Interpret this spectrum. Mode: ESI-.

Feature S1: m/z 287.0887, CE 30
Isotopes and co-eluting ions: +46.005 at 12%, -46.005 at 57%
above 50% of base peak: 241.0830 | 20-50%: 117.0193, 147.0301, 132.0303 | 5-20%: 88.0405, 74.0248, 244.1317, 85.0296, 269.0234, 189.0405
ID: Ion formula C11H15N2O7-; adduct and structure open. Elutes at 57 s.
Peaks:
- 74.0248 C2H4NO2-
- 85.0296 C4H5O2-
- 88.0405 C3H6NO2-
- 117.0193 C4H5O4-
- 132.0303 C4H6NO4-
- 147.0301 C5H7O5-
- 189.0405 C7H9O6- (loss of C4H6N2O)
- 241.0830 C10H13N2O5- (loss of CH2O2)

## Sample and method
Acquired on: Thermo Scientific Q Exactive Plus
